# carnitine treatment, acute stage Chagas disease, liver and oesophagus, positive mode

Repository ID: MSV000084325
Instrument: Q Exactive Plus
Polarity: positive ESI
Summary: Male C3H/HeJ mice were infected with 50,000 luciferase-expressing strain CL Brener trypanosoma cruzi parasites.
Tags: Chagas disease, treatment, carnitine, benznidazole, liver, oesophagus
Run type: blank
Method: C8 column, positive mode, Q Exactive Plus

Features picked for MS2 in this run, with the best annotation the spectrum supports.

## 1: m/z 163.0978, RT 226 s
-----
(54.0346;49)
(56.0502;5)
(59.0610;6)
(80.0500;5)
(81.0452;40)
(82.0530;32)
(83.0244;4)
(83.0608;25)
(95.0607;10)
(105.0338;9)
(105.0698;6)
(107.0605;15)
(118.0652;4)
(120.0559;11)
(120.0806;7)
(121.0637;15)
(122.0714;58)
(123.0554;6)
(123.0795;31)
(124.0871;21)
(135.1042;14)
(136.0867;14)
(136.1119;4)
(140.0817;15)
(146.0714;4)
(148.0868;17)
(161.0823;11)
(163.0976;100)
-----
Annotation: The ion is C8H11N4+.
Annotated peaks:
54.0346: C3H4N+
56.0502: C3H6N+
59.0610: C2H7N2+
80.0500: C5H6N+ (C3H5N3 lost)
81.0452: C4H5N2+ (C4H6N2 lost)
83.0608: C4H7N2+ (C4H4N2 lost)
95.0607: C5H7N2+ (C3H4N2 lost)
107.0605: C6H7N2+ (C2H4N2 lost)
120.0559: C6H6N3+ (C2H5N lost)
121.0637: C6H7N3+•
122.0714: C6H8N3+ (C2H3N lost)
123.0795: C6H9N3+•
124.0871: C6H10N3+ (C2HN lost)
136.0867: C7H10N3+ (HCN lost)
146.0714: C8H8N3+ (NH3 lost)
163.0976: precursor

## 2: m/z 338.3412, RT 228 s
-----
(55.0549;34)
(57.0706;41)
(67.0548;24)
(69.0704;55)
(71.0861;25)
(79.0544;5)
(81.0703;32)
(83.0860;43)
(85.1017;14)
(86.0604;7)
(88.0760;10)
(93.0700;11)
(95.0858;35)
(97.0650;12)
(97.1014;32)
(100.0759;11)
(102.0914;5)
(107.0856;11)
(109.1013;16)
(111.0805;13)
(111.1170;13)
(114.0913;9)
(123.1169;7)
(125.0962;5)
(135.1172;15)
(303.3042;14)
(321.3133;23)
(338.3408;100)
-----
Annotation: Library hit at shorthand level: FA 22:1 amide | C22H43NO | [M+H]+.
Annotated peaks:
55.0549: C4H7+
57.0706: C4H9+
67.0548: C5H7+
69.0704: C5H9+
71.0861: C5H11+
79.0544: C6H7+
81.0703: C6H9+
83.0860: C6H11+
85.1017: C6H13+
86.0604: C4H8NO+
93.0700: C7H9+
95.0858: C7H11+
97.0650: C6H9O+
97.1014: C7H13+
100.0759: C5H10NO+
107.0856: C8H11+
109.1013: C8H13+
111.0805: C7H11O+
111.1170: C8H15+
114.0913: C6H12NO+
123.1169: C9H15+
125.0962: C8H13O+
135.1172: C10H15+
303.3042: C22H39+ (H2O + NH3 lost)
338.3408: precursor

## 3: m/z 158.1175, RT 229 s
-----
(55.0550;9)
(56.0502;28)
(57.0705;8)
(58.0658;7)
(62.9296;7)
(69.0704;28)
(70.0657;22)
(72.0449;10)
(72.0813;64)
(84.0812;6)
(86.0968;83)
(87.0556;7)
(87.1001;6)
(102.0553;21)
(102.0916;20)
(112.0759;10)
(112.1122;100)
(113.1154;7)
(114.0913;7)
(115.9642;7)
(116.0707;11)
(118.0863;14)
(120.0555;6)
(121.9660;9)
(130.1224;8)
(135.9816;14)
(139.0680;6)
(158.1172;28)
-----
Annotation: Ion C8H16NO2+, likely [M+H]+ of C8H15NO2; structure open.
Possible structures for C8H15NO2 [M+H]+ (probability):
12% 2-(ethenylamino)-4-methylpentanoic acid, C=CNC(CC(C)C)C(=O)O
4% 2-methyl-4-(2-methylpropyl)-1,3-oxazolidin-5-one, CC(C)CC1NC(C)OC1=O
84% none of these
Annotated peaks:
55.0550: C4H7+
56.0502: C3H6N+
57.0705: C4H9+
58.0658: C3H8N+
69.0704: C5H9+ (C3H7NO2 lost)
70.0657: C4H8N+ (C4H8O2 lost)
72.0449: C3H6NO+ (C5H10O lost)
72.0813: C4H10N+ (C4H6O2 lost)
84.0812: C5H10N+ (C3H6O2 lost)
86.0968: C5H12N+ (C3H4O2 lost)
102.0553: C4H8NO2+ (C4H8 lost)
102.0916: C5H12NO+ (C3H4O lost)
112.0759: C6H10NO+ (C2H6O lost)
112.1122: C7H14N+ (CH2O2 lost)
114.0913: C6H12NO+ (C2H4O lost)
116.0707: C5H10NO2+ (C3H6 lost)
118.0863: C5H12NO2+ (C3H4 lost)
130.1224: C7H16NO+ (CO lost)
158.1172: precursor

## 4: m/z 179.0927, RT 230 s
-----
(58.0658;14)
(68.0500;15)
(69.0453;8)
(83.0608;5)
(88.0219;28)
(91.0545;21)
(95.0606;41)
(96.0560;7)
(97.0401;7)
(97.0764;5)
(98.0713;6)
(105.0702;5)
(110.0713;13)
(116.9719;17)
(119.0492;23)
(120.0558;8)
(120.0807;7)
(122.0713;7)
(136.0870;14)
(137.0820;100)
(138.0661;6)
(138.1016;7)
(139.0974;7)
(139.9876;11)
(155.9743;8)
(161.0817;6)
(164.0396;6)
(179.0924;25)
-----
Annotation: The ion is C8H11N4O+.
Annotated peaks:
58.0658: C3H8N+
68.0500: C4H6N+
69.0453: C3H5N2+
83.0608: C4H7N2+ (C4H4N2O lost)
95.0606: C5H7N2+ (C3H4N2O lost)
96.0560: C4H6N3+ (C4H5NO lost)
97.0401: C4H5N2O+ (C4H6N2 lost)
97.0764: C5H9N2+ (C3H2N2O lost)
98.0713: C4H8N3+ (C4H3NO lost)
110.0713: C5H8N3+ (C3H3NO lost)
120.0558: C6H6N3+ (C2H5NO lost)
122.0713: C6H8N3+ (C2H3NO lost)
136.0870: C7H10N3+ (HNCO lost)
137.0820: C6H9N4+ (C2H2O lost)
138.0661: C6H8N3O+ (C2H3N lost)
161.0817: C8H9N4+ (H2O lost)
179.0924: precursor

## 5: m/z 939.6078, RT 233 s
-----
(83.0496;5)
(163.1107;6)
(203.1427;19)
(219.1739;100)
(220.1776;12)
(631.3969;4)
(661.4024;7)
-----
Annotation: Not annotated.

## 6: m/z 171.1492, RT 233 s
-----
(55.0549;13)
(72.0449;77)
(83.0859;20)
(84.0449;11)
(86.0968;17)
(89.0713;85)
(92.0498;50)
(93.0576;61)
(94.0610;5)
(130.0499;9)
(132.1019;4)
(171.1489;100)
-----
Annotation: Ion C9H19N2O+, likely [M+H]+ of C9H18N2O; structure open.
Possible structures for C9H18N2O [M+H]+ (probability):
36% 3-Cyclohexyl-1,1-dimethylurea, CN(C)C(=O)NC1CCCCC1
64% none of these
Annotated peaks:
55.0549: C4H7+
72.0449: C3H6NO+ (C6H13N lost)
83.0859: C6H11+ (C3H8N2O lost)
84.0449: C4H6NO+ (C5H13N lost)
86.0968: C5H12N+ (C4H7NO lost)
89.0713: C3H9N2O+ (C6H10 lost)
92.0498: C6H6N+ (C3H13NO lost)
93.0576: C6H7N+•
171.1489: precursor

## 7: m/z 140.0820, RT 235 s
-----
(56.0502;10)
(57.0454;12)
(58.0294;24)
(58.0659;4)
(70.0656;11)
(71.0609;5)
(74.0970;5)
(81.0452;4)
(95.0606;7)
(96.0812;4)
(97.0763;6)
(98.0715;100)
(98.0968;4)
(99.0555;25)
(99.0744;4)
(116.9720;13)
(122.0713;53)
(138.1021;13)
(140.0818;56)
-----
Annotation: The ion is C6H10N3O+.
Annotated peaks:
56.0502: C3H6N+ (C3H4N2O lost)
57.0454: C2H5N2+ (C4H5NO lost)
58.0294: C2H4NO+ (C4H6N2 lost)
58.0659: C3H8N+ (C3H2N2O lost)
70.0656: C4H8N+ (C2H2N2O lost)
71.0609: C3H7N2+ (C3H3NO lost)
81.0452: C4H5N2+ (C2H5NO lost)
95.0606: C5H7N2+ (CH3NO lost)
97.0763: C5H9N2+ (HNCO lost)
98.0715: C4H8N3+ (C2H2O lost)
99.0555: C4H7N2O+ (C2H3N lost)
122.0713: C6H8N3+ (H2O lost)
140.0818: precursor

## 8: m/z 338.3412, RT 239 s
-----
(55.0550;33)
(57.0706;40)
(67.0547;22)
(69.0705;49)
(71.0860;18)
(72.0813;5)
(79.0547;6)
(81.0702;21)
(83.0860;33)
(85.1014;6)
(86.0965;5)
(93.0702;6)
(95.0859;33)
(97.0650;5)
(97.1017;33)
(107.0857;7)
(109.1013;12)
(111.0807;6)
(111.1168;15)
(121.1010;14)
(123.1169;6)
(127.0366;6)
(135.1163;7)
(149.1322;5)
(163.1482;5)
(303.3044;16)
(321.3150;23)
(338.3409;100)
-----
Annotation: Lipid FA 22:1 amide (C22H43NO, [M+H]+); chains and positions are not fixed.
Annotated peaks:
55.0550: C4H7+
57.0706: C4H9+
67.0547: C5H7+
69.0705: C5H9+
71.0860: C5H11+
72.0813: C4H10N+
79.0547: C6H7+
81.0702: C6H9+
83.0860: C6H11+
85.1014: C6H13+
86.0965: C5H12N+
93.0702: C7H9+
95.0859: C7H11+
97.0650: C6H9O+
97.1017: C7H13+
107.0857: C8H11+
109.1013: C8H13+
111.0807: C7H11O+
111.1168: C8H15+
121.1010: C9H13+
123.1169: C9H15+
135.1163: C10H15+
149.1322: C11H17+
163.1482: C12H19+
303.3044: C22H39+ (H2O + NH3 lost)
321.3150: C22H41O+ (NH3 lost)
338.3409: precursor

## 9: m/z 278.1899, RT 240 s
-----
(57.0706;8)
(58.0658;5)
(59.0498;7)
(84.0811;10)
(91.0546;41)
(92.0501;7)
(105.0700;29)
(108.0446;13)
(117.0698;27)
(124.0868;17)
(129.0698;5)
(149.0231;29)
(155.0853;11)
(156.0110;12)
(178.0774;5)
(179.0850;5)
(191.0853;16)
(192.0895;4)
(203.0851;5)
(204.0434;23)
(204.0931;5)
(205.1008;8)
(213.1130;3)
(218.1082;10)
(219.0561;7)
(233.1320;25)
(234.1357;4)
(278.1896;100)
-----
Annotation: The ion is C20H24N+.
Annotated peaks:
57.0706: C4H9+
58.0658: C3H8N+
84.0811: C5H10N+
91.0546: C7H7+
92.0501: C6H6N+
105.0700: C8H9+
117.0698: C9H9+
129.0698: C10H9+
155.0853: C12H11+
178.0774: C14H10+•
179.0850: C14H11+ (C6H13N lost)
191.0853: C15H11+ (C5H13N lost)
204.0931: C16H12+•
205.1008: C16H13+ (C4H11N lost)
218.1082: C17H14+•
233.1320: C18H17+ (C2H7N lost)
278.1896: precursor

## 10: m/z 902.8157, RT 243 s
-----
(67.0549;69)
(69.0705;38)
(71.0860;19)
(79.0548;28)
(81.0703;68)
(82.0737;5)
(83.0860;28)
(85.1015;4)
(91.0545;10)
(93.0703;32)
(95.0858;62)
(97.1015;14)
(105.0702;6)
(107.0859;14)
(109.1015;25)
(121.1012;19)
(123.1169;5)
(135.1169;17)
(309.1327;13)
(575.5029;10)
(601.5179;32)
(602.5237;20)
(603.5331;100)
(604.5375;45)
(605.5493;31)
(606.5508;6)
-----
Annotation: triacylglycerol; TG 54:3; C57H104O6; [M+NH4]+.
Annotated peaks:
67.0549: C5H7+
69.0705: C5H9+
71.0860: C5H11+
79.0548: C6H7+
81.0703: C6H9+
83.0860: C6H11+
85.1015: C6H13+
91.0545: C7H7+
93.0703: C7H9+
95.0858: C7H11+
97.1015: C7H13+
105.0702: C8H9+
107.0859: C8H11+
109.1015: C8H13+
121.1012: C9H13+
123.1169: C9H15+
135.1169: C10H15+
309.1327: C16H21O6+
575.5029: C37H67O4+
601.5179: C39H69O4+
603.5331: C39H71O4+
605.5493: C39H73O4+

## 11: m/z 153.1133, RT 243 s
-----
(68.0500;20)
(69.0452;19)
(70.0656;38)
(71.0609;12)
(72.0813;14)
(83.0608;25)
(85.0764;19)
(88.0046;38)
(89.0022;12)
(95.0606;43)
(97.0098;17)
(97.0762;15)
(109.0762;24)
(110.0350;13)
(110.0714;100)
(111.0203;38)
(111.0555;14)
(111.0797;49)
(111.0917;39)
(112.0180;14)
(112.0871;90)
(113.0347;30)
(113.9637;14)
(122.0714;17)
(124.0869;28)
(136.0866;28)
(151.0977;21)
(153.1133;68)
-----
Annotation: The ion is C7H13N4+.
Annotated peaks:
68.0500: C4H6N+ (C3H7N3 lost)
69.0452: C3H5N2+ (C4H8N2 lost)
70.0656: C4H8N+ (C3H5N3 lost)
71.0609: C3H7N2+ (C4H6N2 lost)
72.0813: C4H10N+ (C3H3N3 lost)
83.0608: C4H7N2+ (C3H6N2 lost)
85.0764: C4H9N2+ (C3H4N2 lost)
95.0606: C5H7N2+ (C2H6N2 lost)
97.0762: C5H9N2+ (C2H4N2 lost)
109.0762: C6H9N2+ (CH4N2 lost)
110.0714: C5H8N3+ (C2H5N lost)
111.0917: C6H11N2+ (CH2N2 lost)
112.0871: C5H10N3+ (C2H3N lost)
122.0714: C6H8N3+ (CH5N lost)
124.0869: C6H10N3+ (CH3N lost)
136.0866: C7H10N3+ (NH3 lost)
153.1133: precursor

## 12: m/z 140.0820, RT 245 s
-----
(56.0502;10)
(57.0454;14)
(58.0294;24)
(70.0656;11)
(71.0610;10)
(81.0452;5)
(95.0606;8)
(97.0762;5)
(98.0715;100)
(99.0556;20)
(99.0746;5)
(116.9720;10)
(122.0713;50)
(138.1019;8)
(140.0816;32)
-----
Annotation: The ion is C6H10N3O+.
Annotated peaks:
56.0502: C3H6N+ (C3H4N2O lost)
57.0454: C2H5N2+ (C4H5NO lost)
58.0294: C2H4NO+ (C4H6N2 lost)
70.0656: C4H8N+ (C2H2N2O lost)
71.0610: C3H7N2+ (C3H3NO lost)
81.0452: C4H5N2+ (C2H5NO lost)
95.0606: C5H7N2+ (CH3NO lost)
97.0762: C5H9N2+ (HNCO lost)
98.0715: C4H8N3+ (C2H2O lost)
99.0556: C4H7N2O+ (C2H3N lost)
122.0713: C6H8N3+ (H2O lost)
140.0816: precursor

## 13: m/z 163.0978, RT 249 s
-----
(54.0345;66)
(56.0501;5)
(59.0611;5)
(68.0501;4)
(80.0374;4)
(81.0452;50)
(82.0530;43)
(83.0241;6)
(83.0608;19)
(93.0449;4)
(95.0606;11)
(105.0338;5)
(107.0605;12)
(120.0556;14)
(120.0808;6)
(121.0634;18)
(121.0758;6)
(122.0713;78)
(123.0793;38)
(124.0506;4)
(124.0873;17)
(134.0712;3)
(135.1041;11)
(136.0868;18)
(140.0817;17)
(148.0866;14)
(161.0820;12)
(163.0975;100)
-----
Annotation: The ion is C8H11N4+.
Annotated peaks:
54.0345: C3H4N+
56.0501: C3H6N+
59.0611: C2H7N2+
68.0501: C4H6N+ (C4H5N3 lost)
81.0452: C4H5N2+ (C4H6N2 lost)
83.0608: C4H7N2+ (C4H4N2 lost)
93.0449: C5H5N2+ (C3H6N2 lost)
95.0606: C5H7N2+ (C3H4N2 lost)
107.0605: C6H7N2+ (C2H4N2 lost)
120.0556: C6H6N3+ (C2H5N lost)
121.0634: C6H7N3+•
121.0758: C7H9N2+ (CH2N2 lost)
122.0713: C6H8N3+ (C2H3N lost)
123.0793: C6H9N3+•
124.0873: C6H10N3+ (C2HN lost)
134.0712: C7H8N3+ (CH3N lost)
136.0868: C7H10N3+ (HCN lost)
163.0975: precursor

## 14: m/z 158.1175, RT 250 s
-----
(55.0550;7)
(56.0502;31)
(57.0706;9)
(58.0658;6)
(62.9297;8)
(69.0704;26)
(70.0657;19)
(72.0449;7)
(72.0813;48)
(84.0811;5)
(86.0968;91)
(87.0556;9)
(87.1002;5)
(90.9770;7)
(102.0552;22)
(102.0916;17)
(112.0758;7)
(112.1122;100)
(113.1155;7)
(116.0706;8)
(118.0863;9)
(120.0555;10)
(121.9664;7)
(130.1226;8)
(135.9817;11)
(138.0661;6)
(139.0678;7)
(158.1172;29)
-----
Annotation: Ion C8H16NO2+, likely [M+H]+ of C8H15NO2; structure open.
Possible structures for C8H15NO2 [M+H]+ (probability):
12% 2-(ethenylamino)-4-methylpentanoic acid, C=CNC(CC(C)C)C(=O)O
4% 2-methyl-4-(2-methylpropyl)-1,3-oxazolidin-5-one, CC(C)CC1NC(C)OC1=O
84% none of these
Annotated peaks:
55.0550: C4H7+
56.0502: C3H6N+
57.0706: C4H9+
58.0658: C3H8N+
69.0704: C5H9+ (C3H7NO2 lost)
70.0657: C4H8N+ (C4H8O2 lost)
72.0449: C3H6NO+ (C5H10O lost)
72.0813: C4H10N+ (C4H6O2 lost)
84.0811: C5H10N+ (C3H6O2 lost)
86.0968: C5H12N+ (C3H4O2 lost)
102.0552: C4H8NO2+ (C4H8 lost)
102.0916: C5H12NO+ (C3H4O lost)
112.0758: C6H10NO+ (C2H6O lost)
112.1122: C7H14N+ (CH2O2 lost)
116.0706: C5H10NO2+ (C3H6 lost)
118.0863: C5H12NO2+ (C3H4 lost)
130.1226: C7H16NO+ (CO lost)
158.1172: precursor

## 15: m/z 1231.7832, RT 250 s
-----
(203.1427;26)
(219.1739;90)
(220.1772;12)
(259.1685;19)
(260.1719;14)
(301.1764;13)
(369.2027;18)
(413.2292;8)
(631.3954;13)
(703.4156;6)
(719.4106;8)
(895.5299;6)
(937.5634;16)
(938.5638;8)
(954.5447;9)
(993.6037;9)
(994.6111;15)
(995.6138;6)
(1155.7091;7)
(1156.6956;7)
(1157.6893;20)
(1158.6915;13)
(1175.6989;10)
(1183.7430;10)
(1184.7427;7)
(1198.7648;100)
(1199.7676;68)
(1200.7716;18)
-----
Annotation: Unassigned.

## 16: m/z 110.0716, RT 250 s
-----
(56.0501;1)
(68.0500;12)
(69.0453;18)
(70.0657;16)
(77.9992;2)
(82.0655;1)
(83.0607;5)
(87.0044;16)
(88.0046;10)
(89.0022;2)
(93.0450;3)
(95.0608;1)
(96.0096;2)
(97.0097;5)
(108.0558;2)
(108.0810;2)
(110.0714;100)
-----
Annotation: The ion is C5H8N3+.
Annotated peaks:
56.0501: C3H6N+ (C2H2N2 lost)
68.0500: C4H6N+ (CH2N2 lost)
69.0453: C3H5N2+ (C2H3N lost)
70.0657: C4H8N+ (CN2 lost)
83.0607: C4H7N2+ (HCN lost)
93.0450: C5H5N2+ (NH3 lost)
110.0714: precursor

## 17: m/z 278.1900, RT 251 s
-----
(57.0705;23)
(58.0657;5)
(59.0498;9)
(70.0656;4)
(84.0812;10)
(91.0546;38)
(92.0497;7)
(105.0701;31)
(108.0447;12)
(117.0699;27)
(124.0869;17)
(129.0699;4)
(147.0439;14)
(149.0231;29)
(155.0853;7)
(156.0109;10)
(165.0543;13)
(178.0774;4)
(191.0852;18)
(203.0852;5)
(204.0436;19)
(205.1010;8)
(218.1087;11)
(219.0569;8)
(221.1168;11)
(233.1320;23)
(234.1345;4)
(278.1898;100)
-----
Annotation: The ion is C20H24N+.
Annotated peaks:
57.0705: C4H9+
58.0657: C3H8N+
70.0656: C4H8N+
84.0812: C5H10N+
91.0546: C7H7+
92.0497: C6H6N+
105.0701: C8H9+
117.0699: C9H9+
129.0699: C10H9+
155.0853: C12H11+
178.0774: C14H10+•
191.0852: C15H11+ (C5H13N lost)
205.1010: C16H13+ (C4H11N lost)
218.1087: C17H14+•
233.1320: C18H17+ (C2H7N lost)
278.1898: precursor

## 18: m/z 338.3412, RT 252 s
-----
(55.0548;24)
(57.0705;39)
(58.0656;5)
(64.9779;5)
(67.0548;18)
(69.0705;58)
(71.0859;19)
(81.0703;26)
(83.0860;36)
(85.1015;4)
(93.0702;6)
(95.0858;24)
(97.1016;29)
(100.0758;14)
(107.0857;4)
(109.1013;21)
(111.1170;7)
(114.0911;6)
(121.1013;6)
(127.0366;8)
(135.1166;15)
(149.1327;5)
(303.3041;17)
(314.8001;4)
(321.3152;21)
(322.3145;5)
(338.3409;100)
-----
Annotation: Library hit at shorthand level: FA 22:1 amide | C22H43NO | [M+H]+.
Annotated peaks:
55.0548: C4H7+
57.0705: C4H9+
69.0705: C5H9+
71.0859: C5H11+
81.0703: C6H9+
83.0860: C6H11+
93.0702: C7H9+
95.0858: C7H11+
97.1016: C7H13+
100.0758: C5H10NO+
107.0857: C8H11+
109.1013: C8H13+
111.1170: C8H15+
114.0911: C6H12NO+
121.1013: C9H13+
135.1166: C10H15+
149.1327: C11H17+
303.3041: C22H39+ (H2O + NH3 lost)
321.3152: C22H41O+ (NH3 lost)
338.3409: precursor

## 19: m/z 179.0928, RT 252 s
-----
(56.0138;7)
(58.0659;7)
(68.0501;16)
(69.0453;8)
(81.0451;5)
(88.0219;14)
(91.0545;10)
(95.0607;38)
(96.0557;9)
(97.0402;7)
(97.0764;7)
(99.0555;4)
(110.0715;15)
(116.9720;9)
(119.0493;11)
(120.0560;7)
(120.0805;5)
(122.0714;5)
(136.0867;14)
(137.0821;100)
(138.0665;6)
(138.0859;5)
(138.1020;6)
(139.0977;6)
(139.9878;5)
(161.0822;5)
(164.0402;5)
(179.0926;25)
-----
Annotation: Best ion formula, uncertain: C8H11N4O+.
Annotated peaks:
56.0138: C2H2NO+
58.0659: C3H8N+
68.0501: C4H6N+
69.0453: C3H5N2+
81.0451: C4H5N2+ (C4H6N2O lost)
95.0607: C5H7N2+ (C3H4N2O lost)
96.0557: C4H6N3+ (C4H5NO lost)
97.0402: C4H5N2O+ (C4H6N2 lost)
97.0764: C5H9N2+ (C3H2N2O lost)
99.0555: C4H7N2O+ (C4H4N2 lost)
110.0715: C5H8N3+ (C3H3NO lost)
120.0560: C6H6N3+ (C2H5NO lost)
122.0714: C6H8N3+ (C2H3NO lost)
136.0867: C7H10N3+ (HNCO lost)
137.0821: C6H9N4+ (C2H2O lost)
138.0665: C6H8N3O+ (C2H3N lost)
161.0822: C8H9N4+ (H2O lost)
179.0926: precursor

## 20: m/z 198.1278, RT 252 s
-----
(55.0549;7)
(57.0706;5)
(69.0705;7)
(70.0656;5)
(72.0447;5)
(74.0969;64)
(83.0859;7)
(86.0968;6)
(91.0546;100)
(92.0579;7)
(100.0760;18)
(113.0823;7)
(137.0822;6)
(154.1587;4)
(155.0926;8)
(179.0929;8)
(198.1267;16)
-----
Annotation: The ion is C14H16N+.
Annotated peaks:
55.0549: C4H7+
57.0706: C4H9+
69.0705: C5H9+
70.0656: C4H8N+
83.0859: C6H11+
91.0546: C7H7+
198.1267: precursor

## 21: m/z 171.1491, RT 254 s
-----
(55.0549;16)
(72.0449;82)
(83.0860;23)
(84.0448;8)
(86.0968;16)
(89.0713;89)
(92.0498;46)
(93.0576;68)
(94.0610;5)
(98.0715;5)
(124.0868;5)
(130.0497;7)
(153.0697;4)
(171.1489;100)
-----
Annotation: Ion C9H19N2O+, likely [M+H]+ of C9H18N2O; structure open.
Possible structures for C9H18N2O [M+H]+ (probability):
36% 3-Cyclohexyl-1,1-dimethylurea, CN(C)C(=O)NC1CCCCC1
64% none of these
Annotated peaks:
55.0549: C4H7+
72.0449: C3H6NO+ (C6H13N lost)
83.0860: C6H11+ (C3H8N2O lost)
84.0448: C4H6NO+ (C5H13N lost)
86.0968: C5H12N+ (C4H7NO lost)
89.0713: C3H9N2O+ (C6H10 lost)
92.0498: C6H6N+ (C3H13NO lost)
93.0576: C6H7N+•
171.1489: precursor

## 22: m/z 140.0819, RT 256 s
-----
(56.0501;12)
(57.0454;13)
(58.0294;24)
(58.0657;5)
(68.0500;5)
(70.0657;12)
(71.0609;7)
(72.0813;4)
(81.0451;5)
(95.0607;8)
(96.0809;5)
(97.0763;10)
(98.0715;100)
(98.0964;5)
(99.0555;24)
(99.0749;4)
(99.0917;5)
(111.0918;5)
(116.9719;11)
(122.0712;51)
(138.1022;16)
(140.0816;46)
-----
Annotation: The ion is C6H10N3O+.
Annotated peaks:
56.0501: C3H6N+ (C3H4N2O lost)
57.0454: C2H5N2+ (C4H5NO lost)
58.0294: C2H4NO+ (C4H6N2 lost)
58.0657: C3H8N+ (C3H2N2O lost)
68.0500: C4H6N+ (C2H4N2O lost)
70.0657: C4H8N+ (C2H2N2O lost)
71.0609: C3H7N2+ (C3H3NO lost)
72.0813: C4H10N+ (C2N2O lost)
81.0451: C4H5N2+ (C2H5NO lost)
95.0607: C5H7N2+ (CH3NO lost)
97.0763: C5H9N2+ (HNCO lost)
98.0715: C4H8N3+ (C2H2O lost)
99.0555: C4H7N2O+ (C2H3N lost)
122.0712: C6H8N3+ (H2O lost)
140.0816: precursor
